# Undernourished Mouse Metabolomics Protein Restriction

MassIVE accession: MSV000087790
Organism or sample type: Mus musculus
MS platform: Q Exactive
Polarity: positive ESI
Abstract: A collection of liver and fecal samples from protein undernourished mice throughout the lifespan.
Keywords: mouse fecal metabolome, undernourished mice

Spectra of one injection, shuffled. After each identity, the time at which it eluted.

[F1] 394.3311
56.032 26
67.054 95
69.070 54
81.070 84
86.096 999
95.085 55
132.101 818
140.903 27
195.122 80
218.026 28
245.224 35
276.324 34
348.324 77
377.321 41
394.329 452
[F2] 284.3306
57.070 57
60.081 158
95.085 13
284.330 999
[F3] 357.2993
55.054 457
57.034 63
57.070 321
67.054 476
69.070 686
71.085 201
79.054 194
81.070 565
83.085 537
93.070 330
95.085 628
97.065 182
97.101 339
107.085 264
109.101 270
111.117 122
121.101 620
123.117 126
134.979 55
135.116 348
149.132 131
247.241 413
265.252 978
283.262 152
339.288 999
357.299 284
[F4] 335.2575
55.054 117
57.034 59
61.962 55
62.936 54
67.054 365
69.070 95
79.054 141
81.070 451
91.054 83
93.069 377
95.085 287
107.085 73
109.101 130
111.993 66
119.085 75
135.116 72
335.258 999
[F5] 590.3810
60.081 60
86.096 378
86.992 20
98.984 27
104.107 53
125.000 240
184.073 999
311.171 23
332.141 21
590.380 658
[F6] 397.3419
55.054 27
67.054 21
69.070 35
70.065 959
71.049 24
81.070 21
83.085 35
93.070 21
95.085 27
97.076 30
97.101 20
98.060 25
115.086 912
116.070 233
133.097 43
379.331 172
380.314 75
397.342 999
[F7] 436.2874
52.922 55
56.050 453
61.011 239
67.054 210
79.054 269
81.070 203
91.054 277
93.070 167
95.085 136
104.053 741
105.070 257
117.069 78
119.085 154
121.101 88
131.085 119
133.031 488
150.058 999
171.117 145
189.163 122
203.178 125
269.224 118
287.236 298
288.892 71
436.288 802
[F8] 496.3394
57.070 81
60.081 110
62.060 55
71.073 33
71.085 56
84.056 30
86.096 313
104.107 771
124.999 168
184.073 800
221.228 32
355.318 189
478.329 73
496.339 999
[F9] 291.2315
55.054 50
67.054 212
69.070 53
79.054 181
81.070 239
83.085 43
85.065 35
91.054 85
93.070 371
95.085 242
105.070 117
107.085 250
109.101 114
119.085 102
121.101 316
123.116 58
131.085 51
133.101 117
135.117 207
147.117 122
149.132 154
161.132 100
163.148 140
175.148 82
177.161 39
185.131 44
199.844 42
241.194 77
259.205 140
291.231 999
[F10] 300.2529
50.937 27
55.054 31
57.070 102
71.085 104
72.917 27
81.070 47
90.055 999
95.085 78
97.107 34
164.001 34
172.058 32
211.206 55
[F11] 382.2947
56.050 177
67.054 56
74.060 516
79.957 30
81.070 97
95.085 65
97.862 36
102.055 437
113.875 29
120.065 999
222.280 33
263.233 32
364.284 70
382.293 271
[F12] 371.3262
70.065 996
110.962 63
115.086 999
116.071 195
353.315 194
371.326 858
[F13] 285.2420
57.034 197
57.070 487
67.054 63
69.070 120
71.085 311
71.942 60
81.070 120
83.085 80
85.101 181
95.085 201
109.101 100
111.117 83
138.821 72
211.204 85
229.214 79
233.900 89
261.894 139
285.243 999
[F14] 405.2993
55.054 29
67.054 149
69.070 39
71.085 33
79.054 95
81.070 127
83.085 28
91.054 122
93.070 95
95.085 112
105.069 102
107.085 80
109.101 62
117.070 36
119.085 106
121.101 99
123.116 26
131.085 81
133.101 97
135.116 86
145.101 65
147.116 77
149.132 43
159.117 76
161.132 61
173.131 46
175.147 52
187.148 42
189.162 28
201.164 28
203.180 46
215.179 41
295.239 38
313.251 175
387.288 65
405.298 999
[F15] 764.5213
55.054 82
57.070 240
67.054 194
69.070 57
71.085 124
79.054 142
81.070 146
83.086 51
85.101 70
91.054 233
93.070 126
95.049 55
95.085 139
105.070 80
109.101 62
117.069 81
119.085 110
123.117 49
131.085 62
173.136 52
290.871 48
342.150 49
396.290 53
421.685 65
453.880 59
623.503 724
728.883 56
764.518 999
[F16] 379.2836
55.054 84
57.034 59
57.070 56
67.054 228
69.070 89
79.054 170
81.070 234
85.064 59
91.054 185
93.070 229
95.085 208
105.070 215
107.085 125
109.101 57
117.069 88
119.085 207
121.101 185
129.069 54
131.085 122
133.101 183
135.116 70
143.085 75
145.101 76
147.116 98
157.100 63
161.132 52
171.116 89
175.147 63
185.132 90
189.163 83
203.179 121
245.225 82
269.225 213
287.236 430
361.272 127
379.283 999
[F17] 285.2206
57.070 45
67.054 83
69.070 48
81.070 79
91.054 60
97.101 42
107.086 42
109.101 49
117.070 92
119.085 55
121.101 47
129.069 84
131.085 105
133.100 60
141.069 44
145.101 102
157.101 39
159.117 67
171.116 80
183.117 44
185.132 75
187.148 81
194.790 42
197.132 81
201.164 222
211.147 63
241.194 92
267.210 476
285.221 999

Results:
F1 (394.3311): FA 18:2 amide of leucine, C24H43NO3, [M+H]+ (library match). Double-bond position and branching are not determined. Retention 8.6 min.
Peaks:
394.329 C24H44NO3+ precursor
348.324 C23H42NO+
132.101 C6H14NO2+
95.085 C7H11+
86.096 C5H12N+
81.070 C6H9+
69.070 C5H9+
67.054 C5H7+
F2 (284.3306): Composition C19H42N+; not identified further. Estimated probability 1.00. Retention 7.4 min.
Peaks:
284.330 C19H42N+ precursor
60.081 C3H10N+
57.070 C4H9+
F3 (357.2993): Lipid MG 18:1 (C21H40O4, [M+H]+); chains and positions are not fixed. Retention 8.7 min.
Peaks:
357.299 C21H41O4+ precursor
339.288 C21H39O3+
283.262 C18H35O2+
265.252 C18H33O+
247.241 C18H31+
149.132 C11H17+
135.116 C10H15+
123.117 C9H15+
121.101 C9H13+
111.117 C8H15+
109.101 C8H13+
107.085 C8H11+
97.101 C7H13+
97.065 C6H9O+
95.085 C7H11+
93.070 C7H9+
83.085 C6H11+
81.070 C6H9+
79.054 C6H7+
71.085 C5H11+
69.070 C5H9+
67.054 C5H7+
57.070 C4H9+
57.034 C3H5O+
55.054 C4H7+
F4 (335.2575): Composition C21H35O3+; not identified further. Estimated probability 1.00. Retention 7.9 min.
Peaks:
335.258 C21H35O3+ precursor
135.116 C10H15+
119.085 C9H11+
109.101 C8H13+
107.085 C8H11+
95.085 C7H11+
93.069 C7H9+
91.054 C7H7+
81.070 C6H9+
79.054 C6H7+
69.070 C5H9+
67.054 C5H7+
57.034 C3H5O+
55.054 C4H7+
F5 (590.3810): Lipid PC 22:2 (C30H56NO8P, [M+H]+); chains and positions are not fixed. Retention 7.8 min.
Peaks:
590.380 C30H57NO8P+ precursor
184.073 C5H15NO4P+
125.000 C2H6O4P+
104.107 C5H14NO+
86.096 C5H12N+
60.081 C3H10N+
F6 (397.3419): C23H45N2O3+; most likely C23H44N2O3 as [M+H]+. No structure assigned. Likely class: Carboxylic acids and derivatives. Retention 7.0 min.
Peaks:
397.342 C23H45N2O3+ precursor
380.314 C23H42NO3+
379.331 C23H43N2O2+
133.097 C5H13N2O2+
116.070 C5H10NO2+
115.086 C5H11N2O+
70.065 C4H8N+
F7 (436.2874): C25H42NO3S+; most likely C25H41NO3S as [M+H]+. No structure assigned. Estimated probability 0.95. Retention 8.4 min.
Peaks:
436.288 C25H42NO3S+ precursor
287.236 C20H31O+
203.178 C15H23+
189.163 C14H21+
171.117 C13H15+
150.058 C5H12NO2S+
133.031 C5H9O2S+
131.085 C10H11+
121.101 C9H13+
119.085 C9H11+
117.069 C9H9+
105.070 C8H9+
104.053 C4H10NS+
95.085 C7H11+
93.070 C7H9+
91.054 C7H7+
81.070 C6H9+
79.054 C6H7+
67.054 C5H7+
61.011 C2H5S+
56.050 C3H6N+
F8 (496.3394): Composition C24H51NO7P+; not identified further. Retention 8.4 min.
Peaks:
496.339 C24H51NO7P+ precursor
478.329 C24H49NO6P+
184.073 C5H15NO4P+
124.999 C2H6O4P+
104.107 C5H14NO+
86.096 C5H12N+
71.085 C5H11+
62.060 C2H8NO+
60.081 C3H10N+
57.070 C4H9+
F9 (291.2315): Composition C19H31O2+; not identified further. Estimated probability 1.00. Retention 8.7 min.
Peaks:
291.231 C19H31O2+ precursor
259.205 C18H27O+
241.194 C18H25+
175.148 C13H19+
163.148 C12H19+
161.132 C12H17+
149.132 C11H17+
147.117 C11H15+
135.117 C10H15+
133.101 C10H13+
131.085 C10H11+
123.116 C9H15+
121.101 C9H13+
119.085 C9H11+
109.101 C8H13+
107.085 C8H11+
105.070 C8H9+
95.085 C7H11+
93.070 C7H9+
91.054 C7H7+
85.065 C5H9O+
83.085 C6H11+
81.070 C6H9+
79.054 C6H7+
69.070 C5H9+
67.054 C5H7+
55.054 C4H7+
F10 (300.2529): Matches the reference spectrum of Ala-C14:0. Formula C17H33NO3, ion [M+H]+, structure C(CC)CCCCCCCCCCC(=O)NC(C)C(=O)O. The spectrum does not place double bonds or branches. Retention 7.9 min.
Peaks:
211.206 C14H27O+
95.085 C7H11+
90.055 C3H8NO2+
81.070 C6H9+
71.085 C5H11+
57.070 C4H9+
F11 (382.2947): Composition C22H40NO4+; not identified further. Estimated probability 1.00. Retention 7.9 min.
Peaks:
382.293 C22H40NO4+ precursor
364.284 C22H38NO3+
120.065 C4H10NO3+
102.055 C4H8NO2+
95.085 C7H11+
81.070 C6H9+
74.060 C3H8NO+
67.054 C5H7+
56.050 C3H6N+
F12 (371.3262): Composition C21H43N2O3+; not identified further. Retention 7.0 min.
Peaks:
371.326 C21H43N2O3+ precursor
353.315 C21H41N2O2+
116.071 C5H10NO2+
115.086 C5H11N2O+
70.065 C4H8N+
F13 (285.2420): C17H34O4, seen as [M+H-H2O]+: MG 14:0. Retention 8.0 min.
Peaks:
285.243 C17H33O3+ precursor
211.204 C14H27O+
111.117 C8H15+
109.101 C8H13+
95.085 C7H11+
85.101 C6H13+
83.085 C6H11+
81.070 C6H9+
71.085 C5H11+
69.070 C5H9+
67.054 C5H7+
57.070 C4H9+
57.034 C3H5O+
F14 (405.2993): Composition C25H41O4+; not identified further. Estimated probability 1.00. Retention 8.3 min.
Peaks:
405.298 C25H41O4+ precursor
387.288 C25H39O3+
313.251 C22H33O+
215.179 C16H23+
203.180 C15H23+
201.164 C15H21+
187.148 C14H19+
175.147 C13H19+
173.131 C13H17+
161.132 C12H17+
159.117 C12H15+
149.132 C11H17+
147.116 C11H15+
145.101 C11H13+
135.116 C10H15+
133.101 C10H13+
131.085 C10H11+
123.116 C9H15+
121.101 C9H13+
119.085 C9H11+
117.070 C9H9+
109.101 C8H13+
107.085 C8H11+
105.069 C8H9+
95.085 C7H11+
93.070 C7H9+
91.054 C7H7+
83.085 C6H11+
81.070 C6H9+
79.054 C6H7+
71.085 C5H11+
69.070 C5H9+
67.054 C5H7+
55.054 C4H7+
F15 (764.5213): Lipid: PE 38:6 (C43H74NO8P, [M+H]+). Retention 7.9 min.
Peaks:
764.518 C43H75NO8P+ precursor
623.503 C41H67O4+
396.290 C26H38NO2+
131.085 C10H11+
123.117 C9H15+
119.085 C9H11+
117.069 C9H9+
109.101 C8H13+
105.070 C8H9+
95.085 C7H11+
95.049 C6H7O+
93.070 C7H9+
91.054 C7H7+
85.101 C6H13+
83.086 C6H11+
81.070 C6H9+
79.054 C6H7+
71.085 C5H11+
69.070 C5H9+
67.054 C5H7+
57.070 C4H9+
55.054 C4H7+
F16 (379.2836): Composition C23H39O4+; not identified further. Likely class: Glycerolipids. Estimated probability 1.00. Retention 8.2 min.
Peaks:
379.283 C23H39O4+ precursor
361.272 C23H37O3+
287.236 C20H31O+
269.225 C20H29+
245.225 C18H29+
203.179 C15H23+
189.163 C14H21+
185.132 C14H17+
175.147 C13H19+
171.116 C13H15+
161.132 C12H17+
157.100 C12H13+
147.116 C11H15+
145.101 C11H13+
143.085 C11H11+
135.116 C10H15+
133.101 C10H13+
131.085 C10H11+
129.069 C10H9+
121.101 C9H13+
119.085 C9H11+
117.069 C9H9+
109.101 C8H13+
107.085 C8H11+
105.070 C8H9+
95.085 C7H11+
93.070 C7H9+
91.054 C7H7+
85.064 C5H9O+
81.070 C6H9+
79.054 C6H7+
69.070 C5H9+
67.054 C5H7+
57.070 C4H9+
57.034 C3H5O+
55.054 C4H7+
F17 (285.2206): Composition C20H29O+; not identified further. Estimated probability 1.00. Retention 8.2 min.
Peaks:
285.221 C20H29O+ precursor
267.210 C20H27+
241.194 C18H25+
211.147 C16H19+
201.164 C15H21+
197.132 C15H17+
187.148 C14H19+
185.132 C14H17+
171.116 C13H15+
159.117 C12H15+
157.101 C12H13+
145.101 C11H13+
141.069 C11H9+
133.100 C10H13+
131.085 C10H11+
129.069 C10H9+
121.101 C9H13+
119.085 C9H11+
117.070 C9H9+
109.101 C8H13+
107.086 C8H11+
97.101 C7H13+
91.054 C7H7+
81.070 C6H9+
69.070 C5H9+
67.054 C5H7+
57.070 C4H9+
